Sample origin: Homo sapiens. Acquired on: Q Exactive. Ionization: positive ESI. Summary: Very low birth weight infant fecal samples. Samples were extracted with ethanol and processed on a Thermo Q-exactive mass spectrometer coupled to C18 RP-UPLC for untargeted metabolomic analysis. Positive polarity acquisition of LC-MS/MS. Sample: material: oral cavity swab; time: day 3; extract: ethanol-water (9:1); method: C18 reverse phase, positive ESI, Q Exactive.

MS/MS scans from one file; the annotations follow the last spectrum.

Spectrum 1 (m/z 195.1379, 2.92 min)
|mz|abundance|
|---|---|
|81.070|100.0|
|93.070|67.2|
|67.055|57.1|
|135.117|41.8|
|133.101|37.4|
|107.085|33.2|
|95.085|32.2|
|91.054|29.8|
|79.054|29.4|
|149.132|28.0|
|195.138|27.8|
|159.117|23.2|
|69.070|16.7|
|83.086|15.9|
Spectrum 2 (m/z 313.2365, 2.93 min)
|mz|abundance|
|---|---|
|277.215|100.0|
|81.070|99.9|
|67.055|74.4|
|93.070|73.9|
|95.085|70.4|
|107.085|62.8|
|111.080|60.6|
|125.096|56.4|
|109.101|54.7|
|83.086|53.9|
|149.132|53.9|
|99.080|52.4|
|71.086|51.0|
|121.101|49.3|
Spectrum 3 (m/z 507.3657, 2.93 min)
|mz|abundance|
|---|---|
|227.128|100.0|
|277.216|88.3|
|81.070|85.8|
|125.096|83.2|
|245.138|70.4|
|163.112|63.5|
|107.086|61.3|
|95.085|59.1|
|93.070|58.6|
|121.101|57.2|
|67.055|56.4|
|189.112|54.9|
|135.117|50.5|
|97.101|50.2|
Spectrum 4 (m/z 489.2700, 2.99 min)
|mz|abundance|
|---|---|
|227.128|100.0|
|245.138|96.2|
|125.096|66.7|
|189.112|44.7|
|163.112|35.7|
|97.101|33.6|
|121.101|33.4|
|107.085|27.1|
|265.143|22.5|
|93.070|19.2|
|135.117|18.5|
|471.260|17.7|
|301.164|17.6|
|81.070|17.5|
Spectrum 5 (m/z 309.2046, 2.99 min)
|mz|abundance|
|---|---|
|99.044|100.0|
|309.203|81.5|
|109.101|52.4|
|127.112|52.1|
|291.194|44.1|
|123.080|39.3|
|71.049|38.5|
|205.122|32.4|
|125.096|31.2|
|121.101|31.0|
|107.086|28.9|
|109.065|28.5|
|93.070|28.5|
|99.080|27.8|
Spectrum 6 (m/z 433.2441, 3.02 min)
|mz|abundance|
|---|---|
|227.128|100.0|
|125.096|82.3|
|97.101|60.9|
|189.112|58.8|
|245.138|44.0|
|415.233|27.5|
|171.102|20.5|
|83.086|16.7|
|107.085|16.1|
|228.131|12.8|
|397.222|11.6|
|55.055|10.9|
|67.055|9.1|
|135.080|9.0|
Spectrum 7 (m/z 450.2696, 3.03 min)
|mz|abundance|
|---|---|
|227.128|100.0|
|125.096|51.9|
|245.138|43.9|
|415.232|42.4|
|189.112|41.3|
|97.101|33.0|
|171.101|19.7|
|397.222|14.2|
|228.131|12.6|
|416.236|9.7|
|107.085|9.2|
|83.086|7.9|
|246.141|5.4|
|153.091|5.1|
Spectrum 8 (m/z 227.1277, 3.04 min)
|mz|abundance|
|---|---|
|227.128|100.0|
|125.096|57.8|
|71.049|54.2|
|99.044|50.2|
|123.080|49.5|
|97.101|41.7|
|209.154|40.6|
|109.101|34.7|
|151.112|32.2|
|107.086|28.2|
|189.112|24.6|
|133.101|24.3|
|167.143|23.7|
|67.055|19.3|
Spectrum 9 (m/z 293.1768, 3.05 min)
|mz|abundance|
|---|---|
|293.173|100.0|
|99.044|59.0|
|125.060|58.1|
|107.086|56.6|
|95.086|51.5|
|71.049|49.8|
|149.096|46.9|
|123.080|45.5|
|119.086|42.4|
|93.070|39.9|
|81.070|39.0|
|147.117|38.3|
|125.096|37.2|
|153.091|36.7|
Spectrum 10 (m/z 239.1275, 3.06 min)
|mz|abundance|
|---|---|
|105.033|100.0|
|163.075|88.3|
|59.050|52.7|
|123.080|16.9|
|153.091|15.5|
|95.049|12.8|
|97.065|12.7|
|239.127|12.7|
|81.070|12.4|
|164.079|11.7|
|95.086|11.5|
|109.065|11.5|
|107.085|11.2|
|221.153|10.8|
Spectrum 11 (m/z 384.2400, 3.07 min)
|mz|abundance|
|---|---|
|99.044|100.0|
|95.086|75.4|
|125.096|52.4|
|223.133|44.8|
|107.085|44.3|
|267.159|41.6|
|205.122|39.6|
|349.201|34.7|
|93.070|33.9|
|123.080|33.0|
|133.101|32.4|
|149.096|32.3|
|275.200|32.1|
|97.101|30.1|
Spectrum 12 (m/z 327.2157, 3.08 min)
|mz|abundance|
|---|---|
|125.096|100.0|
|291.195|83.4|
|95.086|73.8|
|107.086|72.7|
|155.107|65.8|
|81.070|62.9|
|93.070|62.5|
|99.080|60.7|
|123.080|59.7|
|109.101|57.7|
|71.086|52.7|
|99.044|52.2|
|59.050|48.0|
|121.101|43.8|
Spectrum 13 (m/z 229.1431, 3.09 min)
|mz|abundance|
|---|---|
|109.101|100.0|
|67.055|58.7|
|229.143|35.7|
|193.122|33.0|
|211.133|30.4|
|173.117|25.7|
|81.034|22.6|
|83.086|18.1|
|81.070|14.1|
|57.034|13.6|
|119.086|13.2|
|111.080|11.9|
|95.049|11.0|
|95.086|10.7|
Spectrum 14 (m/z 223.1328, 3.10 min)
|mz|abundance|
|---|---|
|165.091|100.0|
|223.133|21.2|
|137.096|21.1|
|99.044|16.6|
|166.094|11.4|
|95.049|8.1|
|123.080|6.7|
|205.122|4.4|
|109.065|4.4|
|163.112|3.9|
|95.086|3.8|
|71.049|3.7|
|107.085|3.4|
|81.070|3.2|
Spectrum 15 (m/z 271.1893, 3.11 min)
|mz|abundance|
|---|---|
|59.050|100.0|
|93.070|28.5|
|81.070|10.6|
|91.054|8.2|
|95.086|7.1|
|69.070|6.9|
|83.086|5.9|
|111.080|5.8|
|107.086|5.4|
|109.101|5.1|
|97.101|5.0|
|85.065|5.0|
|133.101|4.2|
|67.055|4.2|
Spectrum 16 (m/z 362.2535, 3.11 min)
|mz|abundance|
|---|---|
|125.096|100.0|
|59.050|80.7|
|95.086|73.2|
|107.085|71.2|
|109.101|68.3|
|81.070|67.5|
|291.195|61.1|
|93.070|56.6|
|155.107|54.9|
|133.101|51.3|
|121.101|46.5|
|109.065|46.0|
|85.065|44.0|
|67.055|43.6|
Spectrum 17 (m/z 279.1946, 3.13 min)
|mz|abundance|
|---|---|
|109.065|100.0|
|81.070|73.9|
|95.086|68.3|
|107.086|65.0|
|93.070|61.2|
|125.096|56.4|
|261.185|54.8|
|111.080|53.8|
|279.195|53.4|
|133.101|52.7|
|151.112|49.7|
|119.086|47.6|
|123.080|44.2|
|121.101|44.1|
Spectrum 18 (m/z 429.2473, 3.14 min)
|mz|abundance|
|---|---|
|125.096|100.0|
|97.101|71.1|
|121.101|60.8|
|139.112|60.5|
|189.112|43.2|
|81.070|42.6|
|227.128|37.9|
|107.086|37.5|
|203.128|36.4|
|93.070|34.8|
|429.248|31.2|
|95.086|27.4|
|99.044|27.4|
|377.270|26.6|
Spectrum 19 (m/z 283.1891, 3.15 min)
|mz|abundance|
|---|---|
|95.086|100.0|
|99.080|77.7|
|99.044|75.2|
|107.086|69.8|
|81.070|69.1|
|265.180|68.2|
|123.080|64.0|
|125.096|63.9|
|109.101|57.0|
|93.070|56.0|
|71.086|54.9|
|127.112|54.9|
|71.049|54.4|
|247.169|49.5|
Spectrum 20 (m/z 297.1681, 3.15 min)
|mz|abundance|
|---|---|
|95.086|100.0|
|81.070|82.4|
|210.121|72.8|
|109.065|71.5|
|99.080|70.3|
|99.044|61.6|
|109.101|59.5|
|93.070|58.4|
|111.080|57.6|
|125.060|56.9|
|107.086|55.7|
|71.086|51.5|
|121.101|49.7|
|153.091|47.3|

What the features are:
1 (195.1379): The ion is C12H19O2+.
2 (313.2365): The ion is C18H33O4+.
3 (507.3657): The ion is C30H51O6+.
4 (489.2700): The ion is C24H41O10+. Estimated probability 0.98.
5 (309.2046): No confident match or formula.
6 (433.2441): Best ion formula, uncertain: C21H37O9+.
7 (450.2696): Best ion formula, uncertain: C21H40NO9+.
8 (227.1277): The ion is C12H19O4+. Possibly formed in the source. Estimated probability 0.98.
9 (293.1768): The ion is C17H25O4+.
10 (239.1275): Likely formula C13H18O4 ([M+H]+, ion C13H19O4+). Likely class: Benzene and substituted derivatives. Estimated probability 0.96.
Possible structures for C13H18O4 [M+H]+ (probability): 1-(2-hydroxypropoxy)propan-2-yl benzoate, CC(O)COCC(C)OC(=O)c1ccccc1 (10%) | something else (90%)
11 (384.2400): Likely formula C20H30O6 ([M+NH4]+, ion C20H34NO6+).
12 (327.2157): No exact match. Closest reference: FA 18:3;O2 ([M+H-H2O]+ 293.2111), shifted by +34.0055 (+H2O2). 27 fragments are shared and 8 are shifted. That gives C18H31O5+. The link is tentative.
13 (229.1431): Likely formula C12H20O4 ([M+H]+, ion C12H21O4+). Estimated probability 0.92.
14 (223.1328): Likely formula C13H18O3 ([M+H]+, ion C13H19O3+).
Possible structures for C13H18O3 [M+H]+ (probability): 2,5,7,8-tetramethyl-3,4-dihydrochromene-2,6-diol, Cc1c(C)c2c(c(C)c1O)CCC(C)(O)O2 (10%) | something else (90%)
15 (271.1893): Likely formula C15H26O4 ([M+H]+, ion C15H27O4+).
16 (362.2535): Likely formula C18H32O6 ([M+NH4]+, ion C18H36NO6+).
17 (279.1946): Best ion formula, uncertain: C17H27O3+.
18 (429.2473): The ion is C22H37O8+.
19 (283.1891): The ion is C16H27O4+. Estimated probability 0.99.
20 (297.1681): The ion is C16H25O5+. Estimated probability 0.97.
